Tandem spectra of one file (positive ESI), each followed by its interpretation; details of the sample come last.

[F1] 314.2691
(142.159,100) C9H20N+; (172.133,43) C9H18NO2+; (296.257,32) C18H34NO2+ loss of H2O; (314.268,31) C18H36NO3+ (precursor); (154.122,24) C9H16NO+; (279.231,24) C18H31O2+ loss of H2O + NH3; (109.101,10) C8H13+; (95.085,10) C7H11+; (83.086,9) C6H11+; (93.069,9) C7H9+; (143.163,9); (81.070,9) C6H9+; (121.101,7) C9H13+; (277.217,6)
ID: The ion is C18H36NO3+. Confidence 0.99. It comes off at 505 s.

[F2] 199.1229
(199.123,100) C13H15N2+ (precursor); (121.076,21) C7H9N2+ loss of C6H6; (184.099,12) C12H12N2+•; (183.091,8) C12H11N2+ loss of CH4; (115.055,7) C9H7+ loss of C4H8N2; (169.077,6); (91.053,5) C7H7+
ID: Likely formula C13H14N2 ([M+H]+, ion C13H15N2+). Confidence 0.86. It comes off at 483 s.

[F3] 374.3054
(356.295,100) C24H38NO+ loss of H2O; (374.305,43) C24H40NO2+ (precursor); (339.268,31) C24H35O+ loss of H2O + NH3; (161.133,28) C12H17+; (357.298,25); (135.117,22) C10H15+; (133.101,20) C10H13+; (147.117,18) C11H15+; (100.076,18) C5H10NO+; (107.086,17) C8H11+; (159.117,16) C12H15+; (121.101,16) C9H13+; (81.070,15) C6H9+; (149.133,15) C11H17+
ID: Level 3: related to the [M+H-H2O]+ ion of ChenoDeoxyCholic acid, CC(CCC(=O)O)C1CCC2C3C(O)CC4CC(O)CCC4(C)C3CCC12C, with +HN -O (-0.9840 Da). Ion formula C24H40NO2+. Probably O replaced by NH (such as acid to amide); the site is not known. The link is tentative. It comes off at 504 s.

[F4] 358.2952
(262.253,100) C18H32N+ loss of C2H8O4; (322.274,71) C20H36NO2+ loss of 2 H2O; (304.263,28) C20H34NO+ loss of 3 H2O; (263.256,20); (323.279,17); (97.065,15) C6H9O+; (86.060,13) C4H8NO+; (84.080,9) C5H10N+; (358.293,8) C20H40NO4+ (precursor); (95.085,7) C7H11+; (305.268,6); (81.069,5) C6H9+; (96.081,5) C6H10N+
ID: The ion is C20H40NO4+. Confidence 0.99. It comes off at 491 s.

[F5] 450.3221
(414.300,100) C26H40NO3+ loss of 2 H2O; (432.310,27) C26H42NO4+ loss of H2O; (415.304,26); (161.132,18) C12H17+; (339.269,16); (137.045,12); (147.117,12) C11H15+; (133.101,11) C10H13+; (201.163,11) C15H21+; (175.148,10) C13H19+; (135.117,10) C10H15+; (81.070,10) C6H9+; (121.101,10) C9H13+; (149.132,9) C11H17+
ID: [M+H]+ of C26H43NO5. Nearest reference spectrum Glycoursodeoxycholic acid, CC(CCC(=O)NCC(=O)O)C1CCC2C3C(O)CC4CC(O)CCC4(C)C3CCC12C; the fit is partial, so an isomer is as likely. The isomer glycodeoxycholic acid (CC(CCC(=O)NCC(=O)O)C1CCC2C3CCC4CC(O)CCC4(C)C3CC(O)C12C) fits about as well. It comes off at 496 s.

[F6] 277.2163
(277.216,100) C18H29O2+ (precursor); (135.117,37) C10H15+; (93.070,34) C7H9+; (95.085,19) C7H11+; (81.070,18) C6H9+; (107.086,18) C8H11+; (121.101,17) C9H13+; (79.054,16) C6H7+; (91.055,13) C7H7+; (199.086,11); (144.081,10); (105.070,9) C8H9+; (171.092,9); (259.206,9) C18H27O+ loss of H2O
ID: The ion is C18H29O2+. Confidence 1.00. It comes off at 508 s.

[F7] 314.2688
(142.159,100) C9H20N+; (172.133,72) C9H18NO2+; (296.258,60) C18H34NO2+ loss of H2O; (154.122,44) C9H16NO+; (279.231,38) C18H31O2+ loss of H2O + NH3; (95.085,35) C7H11+; (314.268,31) C18H36NO3+ (precursor); (81.070,26) C6H9+; (93.070,25) C7H9+; (109.101,22) C8H13+; (121.101,17) C9H13+; (79.054,13) C6H7+; (297.260,12); (107.086,11) C8H11+
ID: The ion is C18H36NO3+. Confidence 0.99. It comes off at 506 s.

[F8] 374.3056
(356.294,100) C24H38NO+ loss of H2O; (374.305,43) C24H40NO2+ (precursor); (339.268,31) C24H35O+ loss of H2O + NH3; (161.132,26) C12H17+; (357.297,25); (135.117,22) C10H15+; (133.101,19) C10H13+; (147.116,19) C11H15+; (107.085,18) C8H11+; (100.075,18) C5H10NO+; (121.101,17) C9H13+; (177.127,16) C12H17O+; (81.070,15) C6H9+; (159.117,15) C12H15+
ID: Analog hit: ChenoDeoxyCholic acid | CC(CCC(=O)O)C1CCC2C3C(O)CC4CC(O)CCC4(C)C3CCC12C | [M+H-H2O]+ | delta -0.9840 | +HN -O. That gives C24H40NO2+. Probably O replaced by NH (such as acid to amide); the site is not known. Treat the relationship as a lead only. It comes off at 502 s.

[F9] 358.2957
(262.253,100) C18H32N+ loss of C2H8O4; (322.274,76) C20H36NO2+ loss of 2 H2O; (304.264,28) C20H34NO+ loss of 3 H2O; (263.257,22); (97.065,18) C6H9O+; (323.277,16); (86.060,14) C4H8NO+; (305.268,6); (84.080,6) C5H10N+; (340.283,4) C20H38NO3+ loss of H2O; (358.297,4) C20H40NO4+ (precursor); (96.082,4); (95.085,3); (126.091,3)
ID: The ion is C20H40NO4+. Confidence 0.99. It comes off at 492 s.

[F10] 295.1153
(295.115,100) C13H20NaO6+ (precursor); (209.078,15) C9H14NaO4+ loss of C4H6O2; (277.216,6); (95.085,2) C7H11+; (81.070,2) C6H9+; (93.070,2) C7H9+; (210.082,2); (91.054,2) C7H7+; (109.101,1) C8H13+; (79.054,1) C6H7+; (107.085,1) C8H11+; (105.070,1) C8H9+; (151.112,1) C10H15O+; (278.220,1)
ID: Likely formula C13H20O6 ([M+Na]+, ion C13H20NaO6+). Confidence 0.92. It comes off at 476 s.

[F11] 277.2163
(277.216,100) C18H29O2+ (precursor); (93.069,33) C7H9+; (135.116,31) C10H15+; (199.086,25); (107.085,24) C8H11+; (144.080,20); (91.054,19) C7H7+; (121.101,17) C9H13+; (81.069,17) C6H9+; (171.092,16); (79.054,14) C6H7+; (95.085,14) C7H11+; (133.100,10) C10H13+; (109.101,9) C8H13+
ID: The ion is C18H29O2+. Confidence 1.00. It comes off at 507 s.

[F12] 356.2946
(356.294,100) C24H38NO+ (precursor); (339.268,29) C24H35O+ loss of NH3; (147.117,26) C11H15+; (135.116,23) C10H15+; (95.085,21) C7H11+; (93.069,19) C7H9+; (107.086,19) C8H11+; (81.069,18) C6H9+; (161.132,18) C12H17+; (175.147,18) C13H19+; (133.101,17) C10H13+; (100.075,12) C5H10NO+; (121.101,12) C9H13+; (201.163,11) C15H21+
ID: The ion is C24H38NO+. Likely class: Steroids and steroid derivatives. Confidence 0.99. Co-elutes with F8, which gives this ion as a fragment: possibly formed in the source. It comes off at 501 s.

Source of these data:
Instrument: impact II
Sample: run type: blank; method: positive mode, impact II
Title: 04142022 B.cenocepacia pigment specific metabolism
